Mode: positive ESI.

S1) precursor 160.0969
56.9653 = 7, 58.0656 = 7 (C3H8N+ loss of C4H6O3)
71.0495 = 10 (C4H7O+ loss of C3H7NO2), 72.9374 = 12
90.0551 = 15 (C3H8NO2+ loss of C4H6O), 90.9478 = 8
97.0649 = 44 (C6H9O+ loss of CH5NO2), 100.0394 = 9 (C4H6NO2+ loss of C3H8O)
100.0758 = 100 (C5H10NO+ loss of C2H4O2), 113.9638 = 67
114.1278 = 23, 131.9743 = 35
141.0910 = 17, 142.0859 = 11 (C7H12NO2+ loss of H2O)
ID: Likely formula C7H13NO3 ([M+H]+, ion C7H14NO3+). (p = 0.91). It comes off at 0.6 min.

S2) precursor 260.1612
83.0606 = 37 (C4H7N2+ loss of C7H15NO4), 84.0446 = 40 (C4H6NO+ loss of C7H16N2O3)
86.0966 = 85 (C5H12N+ loss of C6H10N2O4), 96.0445 = 47 (C5H6NO+ loss of C6H16N2O3)
123.0441 = 21 (C7H7O2+ loss of C4H15N3O2), 129.0659 = 21 (C5H9N2O2+ loss of C6H13NO2)
132.1020 = 39 (C6H14NO2+ loss of C5H8N2O2), 143.1180 = 26 (C7H15N2O+ loss of C4H7NO3)
165.0547 = 19, 196.1448 = 23 (C10H18N3O+ loss of CH2O2 + H2O)
197.1286 = 79 (C10H17N2O2+ loss of CH5NO2), 214.1079 = 16 (C10H16NO4+ loss of CH6N2)
242.1502 = 100 (C11H20N3O3+ loss of H2O), 243.1335 = 39 (C11H19N2O4+ loss of NH3)
ID: Likely formula C11H21N3O4 ([M+H]+, ion C11H22N3O4+). Likely class: Carboxylic acids and derivatives. (p = 0.95). It comes off at 0.6 min.
Candidates for C11H21N3O4 [M+H]+, with the chance of each: Gln-Ile, CCC(C)C(NC(=O)C(N)CCC(N)=O)C(=O)O, p=0.10; Gln-Leu, CC(C)CC(NC(=O)C(N)CCC(N)=O)C(=O)O, p=0.06; other, p=0.84

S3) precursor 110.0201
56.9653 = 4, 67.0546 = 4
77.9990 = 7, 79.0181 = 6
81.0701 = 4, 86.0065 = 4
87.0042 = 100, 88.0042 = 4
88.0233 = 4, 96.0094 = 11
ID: Not annotated. It comes off at 0.6 min.

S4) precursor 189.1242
69.0702 = 4 (C5H9+ loss of C3H8N2O3), 75.0556 = 14 (C2H7N2O+ loss of C6H10O2)
81.0702 = 3, 85.0649 = 4
86.0966 = 100 (C5H12N+ loss of C3H5NO3), 97.1013 = 4
107.0855 = 3, 111.0805 = 4
125.0962 = 4, 132.1020 = 57 (C6H14NO2+ loss of C2H3NO)
142.0861 = 5 (C7H12NO2+ loss of CH5NO), 143.1180 = 65 (C7H15N2O+ loss of CH2O2)
146.0601 = 4, 189.1258 = 4 (C8H17N2O3+ precursor)
ID: Likely formula C8H16N2O3 ([M+H]+, ion C8H17N2O3+). (p = 0.94). It comes off at 0.6 min.
Candidates for C8H16N2O3 [M+H]+, with the chance of each: Gly-Ile, CCC(C)C(NC(=O)CN)C(=O)O, p=0.15; Gly-Leu, CC(C)CC(NC(=O)CN)C(=O)O, p=0.12; other, p=0.73

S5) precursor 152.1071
59.0497 = 15 (C3H7O+ loss of C6H7N), 91.0543 = 100 (C7H7+ loss of C2H7NO)
92.0576 = 3, 95.0492 = 5 (C6H7O+ loss of C3H7N)
96.0444 = 5 (C5H6NO+ loss of C4H8), 105.0699 = 5 (C8H9+ loss of CH5NO)
107.0856 = 3, 110.0602 = 4 (C6H8NO+ loss of C3H6)
111.0441 = 6, 111.0805 = 4
117.0699 = 64 (C9H9+ loss of H2O + NH3), 118.0732 = 3
125.0598 = 4, 152.1071 = 19 (C9H14NO+ precursor)
ID: Composition C9H14NO+; not identified further. (p = 1.00). It comes off at 0.7 min.

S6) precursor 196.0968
59.0497 = 4 (C3H7O+ loss of C7H7NO2), 70.0655 = 6 (C4H8N+ loss of C6H6O3)
93.0699 = 5 (C7H9+ loss of C3H5NO3), 95.0605 = 4
96.0445 = 62 (C5H6NO+ loss of C5H8O2), 109.0649 = 5 (C7H9O+ loss of C3H5NO2)
134.0964 = 12 (C9H12N+ loss of CH2O3), 137.0598 = 8 (C8H9O2+ loss of C2H5NO)
150.0551 = 17 (C8H8NO2+ loss of C2H6O), 150.0908 = 4 (C9H12NO+ loss of CH2O2)
151.0395 = 4 (C8H7O3+ loss of C2H7N), 161.1078 = 4
178.0861 = 11 (C10H12NO2+ loss of H2O), 196.0970 = 100 (C10H14NO3+ precursor)
ID: Composition C10H14NO3+; not identified further. (p = 1.00). It comes off at 0.6 min.

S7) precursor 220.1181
60.0449 = 11, 72.0447 = 8 (C3H6NO+ loss of C6H12O4)
85.0650 = 8 (C5H9O+ loss of C4H9NO4), 86.0966 = 9 (C5H12N+ loss of C4H6O5)
90.0550 = 100 (C3H8NO2+ loss of C6H10O3), 98.0237 = 8 (C4H4NO2+ loss of C5H14O3)
103.0754 = 8 (C5H11O2+ from *C(O)C(C)(C)CO), 116.0342 = 17 (C4H6NO3+ from *C(=O)NCCC(=O)O)
124.0757 = 13 (C7H10NO+ loss of C2H8O4), 132.1019 = 10
142.0864 = 7 (C7H12NO2+ loss of C2H6O3), 184.0969 = 24 (C9H14NO3+ loss of 2 H2O)
202.1074 = 35 (C9H16NO4+ loss of H2O), 220.1180 = 34 (C9H18NO5+ precursor)
ID: [M+H]+ of pantothenic acid (C9H17NO5); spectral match. CC(C)(CO)C(O)C(=O)NCCC(=O)O No standard was run, so an isomer is possible. It comes off at 0.6 min.

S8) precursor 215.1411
70.0655 = 14 (C4H8N+ loss of C6H11NO3), 72.0811 = 55 (C4H10N+ loss of C6H9NO3)
86.0966 = 6 (C5H12N+ loss of C5H7NO3), 95.0492 = 4 (C6H7O+ loss of C4H12N2O2)
95.0856 = 4 (C7H11+ loss of C3H8N2O3), 96.0445 = 7 (C5H6NO+ loss of C5H13NO2)
109.0649 = 7 (C7H9O+ loss of C3H10N2O2), 116.0707 = 100 (C5H10NO2+ loss of C5H9NO)
121.0649 = 28 (C8H9O+ loss of C2H10N2O2), 137.0962 = 9 (C9H13O+ loss of CH6N2O2)
151.0758 = 5 (C9H11O2+ loss of CH8N2O), 151.1120 = 6
179.1068 = 10, 215.1406 = 12 (C10H19N2O3+ precursor)
ID: Likely formula C10H18N2O3 ([M+H]+, ion C10H19N2O3+). Likely class: Carboxylic acids and derivatives. (p = 0.96). It comes off at 0.6 min.

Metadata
Sample origin: Homo sapiens
MS platform: Q Exactive
Extract: ethanol-water (9:1)
Method: C18 positive ESI, Q Exactive
Clinical group: healthy
Material: feces
Dataset: Amerindians UrbanizationGradient
Tags: feces, urine, skin, urban
Repository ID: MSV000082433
